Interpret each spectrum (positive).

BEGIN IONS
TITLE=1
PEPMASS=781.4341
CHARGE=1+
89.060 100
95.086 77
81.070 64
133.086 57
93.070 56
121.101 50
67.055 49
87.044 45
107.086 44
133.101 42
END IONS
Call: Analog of 3-Ara-28-Glc-Bayogenin (CC1(C)CCC2(C(=O)OC3OC(CO)C(O)C(O)C3O)CCC3(C)C(=CCC4C5(C)CC(O)C(OC6OCC(O)C(O)C6O)C(C)(CO)C5CCC43C)C2C1); mass difference -2.0157, -H2. Ion C41H65O14+, neutral C41H64O14. The scaffold is a hypothesis. It comes off at 447 s.

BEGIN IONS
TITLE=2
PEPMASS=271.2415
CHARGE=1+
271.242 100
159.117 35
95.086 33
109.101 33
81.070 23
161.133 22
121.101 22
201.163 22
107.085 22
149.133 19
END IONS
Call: Composition C20H31+; not identified further. It comes off at 462 s.

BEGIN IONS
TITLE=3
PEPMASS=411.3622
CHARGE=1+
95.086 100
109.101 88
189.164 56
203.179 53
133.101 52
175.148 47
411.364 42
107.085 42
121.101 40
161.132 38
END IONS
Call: Composition C29H47O+; not identified further. It comes off at 476 s.

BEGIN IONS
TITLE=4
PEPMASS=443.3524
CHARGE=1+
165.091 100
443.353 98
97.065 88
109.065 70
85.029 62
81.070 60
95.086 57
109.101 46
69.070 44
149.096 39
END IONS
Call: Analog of 11-oxo-alpha-amyrin (CC1CCC2(C)CCC3(C)C(=CC(=O)C4C5(C)CCC(O)C(C)(C)C5CCC43C)C2C1C); mass difference +1.9793, +O -CH2. Likely C29H46O3, observed as [M+H]+. The scaffold is a hypothesis. It comes off at 496 s.

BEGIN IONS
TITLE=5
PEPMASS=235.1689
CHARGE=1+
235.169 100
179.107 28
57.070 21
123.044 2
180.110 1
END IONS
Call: Composition C15H23O2+; not identified further. It comes off at 372 s.

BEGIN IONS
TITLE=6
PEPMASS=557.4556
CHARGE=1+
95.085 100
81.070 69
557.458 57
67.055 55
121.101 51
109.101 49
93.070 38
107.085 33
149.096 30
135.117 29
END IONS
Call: Composition C36H61O4+; not identified further. Likely class: Fatty Acyls. It comes off at 511 s.

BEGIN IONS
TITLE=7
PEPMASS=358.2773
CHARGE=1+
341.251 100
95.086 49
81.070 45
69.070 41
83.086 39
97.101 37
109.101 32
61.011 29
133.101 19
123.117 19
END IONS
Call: Level 4: C20H39NO2S | [M+H]+. It comes off at 410 s.

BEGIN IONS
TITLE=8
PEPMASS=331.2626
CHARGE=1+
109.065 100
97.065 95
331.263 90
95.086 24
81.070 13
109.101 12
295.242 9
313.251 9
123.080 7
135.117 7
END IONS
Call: Likely formula C22H34O2 ([M+H]+, ion C22H35O2+). It comes off at 363 s.
Possible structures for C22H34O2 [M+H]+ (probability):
CC(CO)C1CCC2C3CCC4=CC(=O)CCC4(C)C3CCC12C (15%)
CC1CC2=CC(=O)CCC2(C)C2CCC3(C)C(CCCC3(C)O)C12 (3%)
none of these (82%)

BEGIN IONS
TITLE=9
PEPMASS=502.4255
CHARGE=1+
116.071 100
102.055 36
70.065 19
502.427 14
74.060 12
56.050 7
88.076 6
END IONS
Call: Best ion formula, uncertain: C32H56NO3+. It comes off at 497 s.

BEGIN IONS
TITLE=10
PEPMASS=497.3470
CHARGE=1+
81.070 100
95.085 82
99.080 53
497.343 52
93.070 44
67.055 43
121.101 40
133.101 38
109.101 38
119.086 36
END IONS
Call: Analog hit: Panuosterone | CC(C)C(C)(O)CC(O)C(C)(O)C1CCC2(O)C3=CC(=O)C4CC(O)C(O)CC4(C)C3CCC12C | [M+H]+ | delta +2.0157 | +H2. That gives C28H48O7 ([M+H]+). The formula is firmer than the structure. It comes off at 327 s.

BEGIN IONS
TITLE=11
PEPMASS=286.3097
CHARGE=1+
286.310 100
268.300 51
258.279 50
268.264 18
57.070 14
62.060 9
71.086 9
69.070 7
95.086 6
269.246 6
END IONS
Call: Likely formula C18H39NO ([M+H]+, ion C18H40NO+). It comes off at 425 s.

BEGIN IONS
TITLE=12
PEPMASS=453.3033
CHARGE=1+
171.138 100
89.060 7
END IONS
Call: Composition C22H45O9+; not identified further. It comes off at 312 s.

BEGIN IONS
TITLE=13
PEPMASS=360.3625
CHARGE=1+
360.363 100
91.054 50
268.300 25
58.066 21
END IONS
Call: Composition C25H46N+; not identified further. It comes off at 487 s.

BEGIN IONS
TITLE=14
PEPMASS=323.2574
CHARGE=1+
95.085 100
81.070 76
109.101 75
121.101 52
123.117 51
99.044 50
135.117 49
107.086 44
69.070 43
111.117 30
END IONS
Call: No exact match. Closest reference: FA 20:4 ([M+H]+ 305.2475), shifted by +18.0106 (+H2O). Ion formula C20H35O3+. Reads as water added: a hydrated form, or a less dehydrated ion of the same compound. The link is tentative. It comes off at 406 s.

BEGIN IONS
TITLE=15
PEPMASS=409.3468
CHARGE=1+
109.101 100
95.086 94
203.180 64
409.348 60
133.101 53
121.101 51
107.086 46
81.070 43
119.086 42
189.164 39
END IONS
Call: Best ion formula, uncertain: C29H45O+. May be an in-source fragment. It comes off at 488 s.

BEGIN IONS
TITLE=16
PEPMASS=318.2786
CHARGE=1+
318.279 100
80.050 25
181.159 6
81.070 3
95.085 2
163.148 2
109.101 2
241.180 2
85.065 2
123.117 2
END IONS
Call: Composition C21H36NO+; not identified further. It comes off at 338 s.

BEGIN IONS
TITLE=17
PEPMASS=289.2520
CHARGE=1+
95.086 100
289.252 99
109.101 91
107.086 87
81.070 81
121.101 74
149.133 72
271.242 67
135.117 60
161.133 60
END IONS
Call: Composition C20H33O+; not identified further. It comes off at 462 s.

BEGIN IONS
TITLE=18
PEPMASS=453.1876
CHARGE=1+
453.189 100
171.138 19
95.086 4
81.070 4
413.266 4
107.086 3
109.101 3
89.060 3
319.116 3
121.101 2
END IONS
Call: Likely formula C24H30O7 ([M+Na]+, ion C24H30NaO7+). Another ion of the same compound would help confirm this. It comes off at 313 s.

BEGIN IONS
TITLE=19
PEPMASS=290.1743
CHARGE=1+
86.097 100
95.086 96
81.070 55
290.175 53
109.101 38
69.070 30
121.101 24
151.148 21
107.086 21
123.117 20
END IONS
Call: Composition C17H24NO3+; not identified further. It comes off at 322 s.

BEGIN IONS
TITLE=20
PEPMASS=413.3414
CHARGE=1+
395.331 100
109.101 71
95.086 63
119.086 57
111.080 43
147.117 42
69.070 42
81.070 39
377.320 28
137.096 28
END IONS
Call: Likely formula C28H44O2 ([M+H]+, ion C28H45O2+). It comes off at 489 s.

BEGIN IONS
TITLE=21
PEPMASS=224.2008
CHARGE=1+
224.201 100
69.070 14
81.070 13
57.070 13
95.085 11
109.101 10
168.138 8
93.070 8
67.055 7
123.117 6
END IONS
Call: [M+H]+ of C14H25NO. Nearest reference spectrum Pellitorine, CCCCCC=CC=CC(=O)NCC(C)C; the fit is partial, so an isomer is as likely. It comes off at 362 s.

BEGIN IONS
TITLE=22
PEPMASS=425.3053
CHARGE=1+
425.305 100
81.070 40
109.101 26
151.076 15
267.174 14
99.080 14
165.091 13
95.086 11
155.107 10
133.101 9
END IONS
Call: Composition C28H41O3+; not identified further. Likely class: Steroids and steroid derivatives. It comes off at 461 s.

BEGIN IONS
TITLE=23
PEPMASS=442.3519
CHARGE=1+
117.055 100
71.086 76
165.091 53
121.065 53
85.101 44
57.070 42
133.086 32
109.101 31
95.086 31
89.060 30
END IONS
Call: Likely formula C25H44O5 ([M+NH4]+, ion C25H48NO5+). It comes off at 443 s.

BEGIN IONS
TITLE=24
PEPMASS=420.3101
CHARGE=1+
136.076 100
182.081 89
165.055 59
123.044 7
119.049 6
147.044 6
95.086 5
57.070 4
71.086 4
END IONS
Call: Putatively Tyr-C16:0 (C25H41NO4, [M+H]+): CCCCCCCCCCCCCCCC(=O)NC(Cc1ccc(O)cc1)C(=O)O The spectrum does not place double bonds or branches. It comes off at 435 s.

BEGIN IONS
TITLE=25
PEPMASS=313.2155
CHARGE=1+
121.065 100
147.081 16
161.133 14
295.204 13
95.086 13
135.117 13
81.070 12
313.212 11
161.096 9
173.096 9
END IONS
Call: Likely formula C21H28O2 ([M+H]+, ion C21H29O2+). It comes off at 333 s.
Possible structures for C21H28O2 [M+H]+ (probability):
Delta(1)-progesterone, CC(=O)C1CCC2C3CCC4=CC(=O)C=CC4(C)C3CCC12C (48%)
CCCC12CCC3C(CCC4=CC(=O)C=CC43C)C1CCC2=O (5%)
18-hydroxypregna-1,4,20-trien-3-one, C=CC1CCC2C3CCC4=CC(=O)C=CC4(C)C3CCC12CO (5%)
none of these (42%)

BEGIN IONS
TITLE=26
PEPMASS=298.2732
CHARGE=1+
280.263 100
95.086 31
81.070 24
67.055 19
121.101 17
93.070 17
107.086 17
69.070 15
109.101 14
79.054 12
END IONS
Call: Level 3: related to SPB 17:1;O2, with +C (+12.0000 Da). Likely C18H35NO2, observed as [M+H]+. Treat the relationship as a lead only. It comes off at 361 s.

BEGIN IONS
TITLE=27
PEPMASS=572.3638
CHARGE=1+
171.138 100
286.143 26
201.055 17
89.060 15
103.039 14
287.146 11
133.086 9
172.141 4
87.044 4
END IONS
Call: Composition C26H54NO12+; not identified further. It comes off at 318 s.

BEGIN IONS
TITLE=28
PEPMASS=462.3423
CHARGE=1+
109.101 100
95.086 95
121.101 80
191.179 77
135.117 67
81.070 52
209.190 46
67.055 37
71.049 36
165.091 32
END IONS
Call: Likely formula C24H44O7 ([M+NH4]+, ion C24H48NO7+). It comes off at 434 s.

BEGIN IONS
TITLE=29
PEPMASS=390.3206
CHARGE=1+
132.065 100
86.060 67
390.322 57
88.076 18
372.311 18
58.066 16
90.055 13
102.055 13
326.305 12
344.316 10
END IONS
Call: Likely formula C21H43NO5 ([M+H]+, ion C21H44NO5+). It comes off at 358 s.
Possible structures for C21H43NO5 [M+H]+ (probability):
CCCCCCCCCCCCCCC(O)C(O)C(CO)NC(C)C(=O)O (in silico) (18%)
none of these (82%)

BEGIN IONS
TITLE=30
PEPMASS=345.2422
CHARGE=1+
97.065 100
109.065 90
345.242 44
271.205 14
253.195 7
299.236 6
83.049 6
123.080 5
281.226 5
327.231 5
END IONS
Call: Composition C22H33O3+; not identified further. Likely class: Steroids and steroid derivatives. It comes off at 338 s.

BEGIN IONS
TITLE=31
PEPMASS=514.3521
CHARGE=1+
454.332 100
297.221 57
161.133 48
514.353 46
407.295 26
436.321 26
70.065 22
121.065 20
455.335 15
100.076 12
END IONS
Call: Composition C31H48NO5+; not identified further. It comes off at 331 s.

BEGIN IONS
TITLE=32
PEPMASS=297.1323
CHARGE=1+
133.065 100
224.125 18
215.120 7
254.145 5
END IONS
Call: Composition C15H21O6+; not identified further. May be an in-source fragment. It comes off at 313 s.

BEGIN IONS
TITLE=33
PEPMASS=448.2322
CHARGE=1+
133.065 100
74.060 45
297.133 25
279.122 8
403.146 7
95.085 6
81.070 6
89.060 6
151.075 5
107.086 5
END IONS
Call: Composition C24H34NO7+; not identified further. It comes off at 314 s.

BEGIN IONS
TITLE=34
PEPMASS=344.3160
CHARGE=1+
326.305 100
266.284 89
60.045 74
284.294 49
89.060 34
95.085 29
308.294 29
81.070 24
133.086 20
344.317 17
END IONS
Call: Lipid Cer 20:0;O2 (C20H41NO3, [M+H]+); chains and positions are not fixed. It comes off at 415 s.

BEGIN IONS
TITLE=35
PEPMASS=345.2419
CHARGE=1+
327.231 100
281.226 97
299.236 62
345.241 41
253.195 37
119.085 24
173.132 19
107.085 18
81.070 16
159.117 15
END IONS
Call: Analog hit: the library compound | CC1(C(=O)O)CCCC2(C)C1CCC13CC(CCC21)C1(CO)OC31 | [M+H-H2O]+ | delta +28.0313 | +C2H4. That gives C22H33O3+. The formula is firmer than the structure. It comes off at 385 s.

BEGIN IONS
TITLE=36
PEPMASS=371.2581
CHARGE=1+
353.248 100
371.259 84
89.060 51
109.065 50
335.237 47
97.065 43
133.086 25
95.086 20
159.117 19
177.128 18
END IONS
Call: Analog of medrysone (CC(=O)C1CCC2C3CC(C)=C4CC(=O)CCC4(C)C3C(O)CC12C); mass difference +26.0157, +C2H2. So [M+H]+ of C24H34O3. The formula is firmer than the structure. It comes off at 311 s.

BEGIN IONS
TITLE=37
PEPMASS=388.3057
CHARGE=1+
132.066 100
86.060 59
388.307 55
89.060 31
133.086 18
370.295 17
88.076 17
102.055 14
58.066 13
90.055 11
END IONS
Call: Likely formula C21H41NO5 ([M+H]+, ion C21H42NO5+). It comes off at 345 s.

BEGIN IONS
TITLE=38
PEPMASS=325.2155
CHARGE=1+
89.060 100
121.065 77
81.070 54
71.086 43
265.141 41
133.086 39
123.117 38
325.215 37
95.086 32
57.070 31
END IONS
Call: Composition C22H29O2+; not identified further. It comes off at 323 s.

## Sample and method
Sample origin: Homo sapiens
Acquired on: Q Exactive
Study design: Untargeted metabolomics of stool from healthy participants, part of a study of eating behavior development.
Clinical group: healthy
Method: C18 RP-UHPLC, Q Exactive, positive mode
Extract: ethanol-water (9:1)
Material: stool
Data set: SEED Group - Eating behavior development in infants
